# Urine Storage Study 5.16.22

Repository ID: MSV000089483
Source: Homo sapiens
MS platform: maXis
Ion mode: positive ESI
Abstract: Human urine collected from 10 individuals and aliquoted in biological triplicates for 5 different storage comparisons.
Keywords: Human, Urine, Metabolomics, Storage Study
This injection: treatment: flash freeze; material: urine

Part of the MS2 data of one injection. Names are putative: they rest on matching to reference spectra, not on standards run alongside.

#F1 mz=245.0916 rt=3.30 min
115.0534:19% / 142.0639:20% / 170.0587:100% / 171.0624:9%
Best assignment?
Main product ions: 170.0587 C11H8NO+, 142.0639 C10H8N+. Ion C13H13N2O3+, likely [M+H]+ of C13H12N2O3; structure open. Class: Carboxylic acids and derivatives.
Possible structures for C13H12N2O3 [M+H]+ (probability): Indolyl-3-acryloylglycine, O=C(O)CNC(=O)C=Cc1c[nH]c2ccccc12 0.30; 2-[3-(1H-indol-2-yl)prop-2-enoylamino]acetic acid, O=C(O)CNC(=O)C=Cc1cc2ccccc2[nH]1 0.18; other 0.52

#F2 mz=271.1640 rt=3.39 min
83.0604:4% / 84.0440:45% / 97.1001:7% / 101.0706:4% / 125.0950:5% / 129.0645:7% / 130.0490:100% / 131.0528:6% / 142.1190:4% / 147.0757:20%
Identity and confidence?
Ion C13H23N2O4+, likely [M+H]+ of C13H22N2O4; structure open. Class: Carboxylic acids and derivatives.

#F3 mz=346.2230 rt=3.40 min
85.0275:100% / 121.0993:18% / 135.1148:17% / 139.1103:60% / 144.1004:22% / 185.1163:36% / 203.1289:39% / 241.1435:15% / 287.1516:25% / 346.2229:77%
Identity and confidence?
CAR 10:1;O2, C17H31NO6, [M+H]+; acylcarnitine by its class-specific fragments.

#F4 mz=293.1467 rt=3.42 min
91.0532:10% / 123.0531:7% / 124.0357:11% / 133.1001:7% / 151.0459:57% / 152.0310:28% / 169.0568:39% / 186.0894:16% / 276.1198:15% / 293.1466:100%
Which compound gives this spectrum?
Fragment formulas: 169.0568 C5H10N2NaO3+, 151.0459 C5H8N2NaO2+. Ion C13H22N2NaO4+, likely [M+Na]+ of C13H22N2O4; structure open. Class: Carboxylic acids and derivatives.

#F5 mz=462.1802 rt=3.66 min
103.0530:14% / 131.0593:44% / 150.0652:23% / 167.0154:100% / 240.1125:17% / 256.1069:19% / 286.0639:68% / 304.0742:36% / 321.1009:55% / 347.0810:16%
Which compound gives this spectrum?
Ion C21H28N5O5S+, likely [M+H]+ of C21H27N5O5S; structure open. Class: Benzene and substituted derivatives.
Possible structures for C21H27N5O5S [M+H]+ (probability): 4-trans-Hydroxyglipizide, Cc1cnc(C(=O)NCCc2ccc(S(=O)(=O)NC(=O)NC3CCC(O)CC3)cc2)cn1 0.48; 3-cis-Hydroxyglipizide, Cc1cnc(C(=O)NCCc2ccc(S(=O)(=O)NC(=O)NC3CCCC(O)C3)cc2)cn1 0.16; other 0.36

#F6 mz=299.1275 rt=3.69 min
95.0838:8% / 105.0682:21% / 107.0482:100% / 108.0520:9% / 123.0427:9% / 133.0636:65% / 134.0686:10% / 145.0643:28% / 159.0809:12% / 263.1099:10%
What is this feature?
C18H18O4, [M+H]+: Enterolactone or an isomer (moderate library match). O=C1OCC(Cc2cccc(O)c2)C1Cc1cccc(O)c1

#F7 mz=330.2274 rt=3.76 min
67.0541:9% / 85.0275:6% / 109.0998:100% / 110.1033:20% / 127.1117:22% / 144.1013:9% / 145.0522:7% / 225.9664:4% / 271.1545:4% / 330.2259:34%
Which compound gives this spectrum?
The ion is C17H32NO5+.

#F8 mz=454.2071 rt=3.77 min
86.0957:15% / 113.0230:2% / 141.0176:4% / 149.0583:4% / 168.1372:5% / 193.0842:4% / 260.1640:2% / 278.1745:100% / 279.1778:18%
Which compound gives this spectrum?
Ion C22H32NO9+, likely [M+H]+ of C22H31NO9; structure open. Class: Organooxygen compounds.
Possible structures for C22H31NO9 [M+H]+ (probability): O=C(O)C1OC(Oc2cc(CCCCC(=O)N3CCCCC3)ccc2O)C(O)C(O)C1O (in silico) 0.12; O=C(O)C1OC(Oc2ccc(CCCCC(=O)N3CCCCC3)cc2O)C(O)C(O)C1O (in silico) 0.10; other 0.78

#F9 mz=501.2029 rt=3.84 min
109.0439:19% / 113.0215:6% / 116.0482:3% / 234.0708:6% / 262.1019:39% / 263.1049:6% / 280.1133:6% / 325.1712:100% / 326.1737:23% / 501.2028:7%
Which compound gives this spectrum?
Ion C26H30FN2O7+, likely [M+H]+ of C26H29FN2O7; structure open.
Possible structures for C26H29FN2O7 [M+H]+ (probability): CN(C)CCC=C(c1ccc(F)cc1)c1ccc(C#N)cc1COC1OC(C(=O)O)C(O)C(O)C1O (in silico) 0.09; CCN(CCCC1(c2ccc(F)cc2)OCc2cc(C#N)ccc21)C1OC(C(=O)O)C(O)C(O)C1O (in silico) 0.03; C[N+](C)(CCCC1(c2ccc(F)cc2)OCc2cc(C#N)ccc21)C1OC(C(=O)[O-])C(O)C(O)C1O (in silico) 0.03; other 0.85

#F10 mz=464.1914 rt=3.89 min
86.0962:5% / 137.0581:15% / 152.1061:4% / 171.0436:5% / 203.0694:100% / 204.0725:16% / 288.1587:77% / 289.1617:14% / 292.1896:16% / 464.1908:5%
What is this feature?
Ion C23H30NO9+, likely [M+H]+ of C23H29NO9; structure open.
Possible structures for C23H29NO9 [M+H]+ (probability): COc1cc(C=CC=CC(=O)N2CCCCC2)ccc1OC1OC(C(=O)O)C(O)C(O)C1O (in silico) 0.22; other 0.78

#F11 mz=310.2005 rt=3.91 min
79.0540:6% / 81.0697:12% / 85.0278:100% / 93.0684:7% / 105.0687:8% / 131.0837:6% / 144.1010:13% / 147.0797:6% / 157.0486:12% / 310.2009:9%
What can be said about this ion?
Lipid: CAR 10:3 (C17H27NO4, [M+H]+).

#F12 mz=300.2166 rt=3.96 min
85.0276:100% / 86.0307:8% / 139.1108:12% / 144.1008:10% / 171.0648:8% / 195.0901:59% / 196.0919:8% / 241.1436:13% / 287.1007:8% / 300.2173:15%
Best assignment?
acylcarnitine; CAR 9:1; C16H29NO4; [M+H]+.

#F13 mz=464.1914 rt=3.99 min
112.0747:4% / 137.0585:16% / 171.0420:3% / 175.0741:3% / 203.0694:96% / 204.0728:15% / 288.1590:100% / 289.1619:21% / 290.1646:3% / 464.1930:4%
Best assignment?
Fragment formulas: 288.1590 C17H22NO3+, 203.0694 C12H11O3+, 137.0585 C8H9O2+. Ion C23H30NO9+, likely [M+H]+ of C23H29NO9; structure open. Class: Organooxygen compounds.
Possible structures for C23H29NO9 [M+H]+ (probability): COc1cc(C=CC=CC(=O)N2CCCCC2)ccc1OC1OC(C(=O)O)C(O)C(O)C1O (in silico) 0.21; COc1ccc(C=CC=CC(=O)N2CCCCC2)cc1OC1OC(C(=O)O)C(O)C(O)C1O (in silico) 0.03; other 0.76

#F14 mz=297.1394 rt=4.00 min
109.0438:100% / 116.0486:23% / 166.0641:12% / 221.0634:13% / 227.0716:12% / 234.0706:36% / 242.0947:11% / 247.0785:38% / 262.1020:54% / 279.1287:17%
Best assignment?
Fragment formulas: 262.1020 C18H13FN+, 234.0706 C16H9FN+, 109.0438 C7H6F+. C18H17FN2O, seen as [M+H]+. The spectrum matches Didesmethyl-citalopram, N#Cc1ccc2c(c1)COC2(CCCN)c1ccc(F)cc1 (MSI level 2).

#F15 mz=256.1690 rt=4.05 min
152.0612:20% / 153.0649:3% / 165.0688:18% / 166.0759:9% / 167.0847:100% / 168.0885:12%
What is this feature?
The ion is C17H22NO+. Class: Benzene and substituted derivatives.

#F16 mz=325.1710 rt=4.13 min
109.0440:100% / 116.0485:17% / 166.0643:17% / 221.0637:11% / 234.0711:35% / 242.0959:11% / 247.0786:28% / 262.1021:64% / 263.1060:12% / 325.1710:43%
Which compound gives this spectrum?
Level 2: Citalopram | C20H21FN2O | [M+H]+ | CN(C)CCCC1(c2ccc(F)cc2)OCc2cc(C#N)ccc21

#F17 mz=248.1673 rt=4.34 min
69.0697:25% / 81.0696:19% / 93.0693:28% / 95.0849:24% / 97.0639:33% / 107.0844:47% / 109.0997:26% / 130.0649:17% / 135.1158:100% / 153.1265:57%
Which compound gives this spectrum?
The ion is C12H26NO2S+. This ion alone may not settle the call.

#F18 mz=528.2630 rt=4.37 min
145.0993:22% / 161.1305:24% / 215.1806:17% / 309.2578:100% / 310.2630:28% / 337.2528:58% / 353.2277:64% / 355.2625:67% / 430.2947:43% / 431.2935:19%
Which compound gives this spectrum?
Peaks explained: 430.2947 C26H40NO4+, 161.1305 C12H17+. Ion C26H42NO8S+, likely [M+H]+ of C26H41NO8S; structure open.
Possible structures for C26H41NO8S [M+H]+ (probability): CC(CCC(=O)NCC(=O)O)C1CCC2C3CCC4CC(OS(=O)(=O)O)CCC4(C)C3CC(=O)C12C (in silico) 0.21; other 0.79

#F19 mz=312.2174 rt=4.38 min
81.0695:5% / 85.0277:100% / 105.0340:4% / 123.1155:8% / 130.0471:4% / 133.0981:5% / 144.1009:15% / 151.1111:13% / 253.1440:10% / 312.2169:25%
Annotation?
[M+H]+ of CAR 10:2, C17H29NO4 (rule-based lipid annotation).

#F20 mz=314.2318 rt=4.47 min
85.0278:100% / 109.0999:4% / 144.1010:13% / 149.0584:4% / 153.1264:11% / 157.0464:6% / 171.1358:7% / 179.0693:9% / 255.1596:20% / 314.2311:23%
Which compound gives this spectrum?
acylcarnitine; CAR 10:1; C17H31NO4; [M+H]+. The chain is known only by its carbons and double bonds.

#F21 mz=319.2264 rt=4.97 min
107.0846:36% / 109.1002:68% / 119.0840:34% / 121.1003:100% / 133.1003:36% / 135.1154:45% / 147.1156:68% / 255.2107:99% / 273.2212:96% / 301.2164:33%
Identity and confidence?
Peaks explained: 255.2107 C19H27+, 121.1003 C9H13+. The ion is C20H31O3+.

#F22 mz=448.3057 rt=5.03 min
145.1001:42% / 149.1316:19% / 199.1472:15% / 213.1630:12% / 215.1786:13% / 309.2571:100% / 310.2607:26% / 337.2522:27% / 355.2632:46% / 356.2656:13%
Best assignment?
Fragments: 355.2632 C24H35O2+, 309.2571 C23H33+, 145.1001 C11H13+. The ion is C26H42NO5+. Class: Steroids and steroid derivatives.

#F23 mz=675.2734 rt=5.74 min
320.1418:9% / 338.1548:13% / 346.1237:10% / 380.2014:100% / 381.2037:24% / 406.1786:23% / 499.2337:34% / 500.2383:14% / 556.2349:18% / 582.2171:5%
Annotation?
Unknown.

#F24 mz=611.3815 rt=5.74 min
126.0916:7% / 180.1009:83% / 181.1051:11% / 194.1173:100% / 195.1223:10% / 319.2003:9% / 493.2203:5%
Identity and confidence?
Unassigned.

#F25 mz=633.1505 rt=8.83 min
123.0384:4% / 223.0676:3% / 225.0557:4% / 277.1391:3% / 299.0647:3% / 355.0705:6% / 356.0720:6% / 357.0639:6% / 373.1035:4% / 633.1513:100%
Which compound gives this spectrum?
Not annotated.

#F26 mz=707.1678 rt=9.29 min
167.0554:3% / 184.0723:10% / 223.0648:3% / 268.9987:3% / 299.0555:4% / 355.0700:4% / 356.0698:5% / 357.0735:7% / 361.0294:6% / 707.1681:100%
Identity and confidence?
Unknown.

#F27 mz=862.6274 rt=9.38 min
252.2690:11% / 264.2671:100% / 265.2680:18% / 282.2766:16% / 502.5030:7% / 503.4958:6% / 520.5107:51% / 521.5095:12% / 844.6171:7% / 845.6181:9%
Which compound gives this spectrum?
Fragment formulas: 282.2766 C18H36NO+, 264.2671 C18H34N+. Lipid Hex2Cer 18:1;O2/16:0 (C46H87NO13, [M+H]+), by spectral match. Double-bond positions are not determined. Class: dihexosylceramide.

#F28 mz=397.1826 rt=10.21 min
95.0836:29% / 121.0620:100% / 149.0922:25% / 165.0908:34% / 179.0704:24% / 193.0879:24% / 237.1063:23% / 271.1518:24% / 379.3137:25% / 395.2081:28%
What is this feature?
Unknown.

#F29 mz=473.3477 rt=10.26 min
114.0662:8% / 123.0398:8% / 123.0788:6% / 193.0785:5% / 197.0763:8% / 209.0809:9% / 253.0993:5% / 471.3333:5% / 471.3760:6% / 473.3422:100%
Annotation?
Not annotated.

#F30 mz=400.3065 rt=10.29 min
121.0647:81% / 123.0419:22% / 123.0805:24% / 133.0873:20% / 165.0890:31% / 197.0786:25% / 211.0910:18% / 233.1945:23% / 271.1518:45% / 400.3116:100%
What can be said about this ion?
The ion is C22H42NO5+.

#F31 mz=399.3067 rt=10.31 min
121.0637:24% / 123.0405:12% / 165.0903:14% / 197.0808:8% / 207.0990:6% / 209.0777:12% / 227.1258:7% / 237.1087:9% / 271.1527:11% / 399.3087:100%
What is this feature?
Unassigned.

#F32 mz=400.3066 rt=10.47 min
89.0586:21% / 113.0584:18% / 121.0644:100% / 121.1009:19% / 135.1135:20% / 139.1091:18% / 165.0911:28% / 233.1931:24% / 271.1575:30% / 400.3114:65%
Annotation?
The ion is C22H42NO5+.
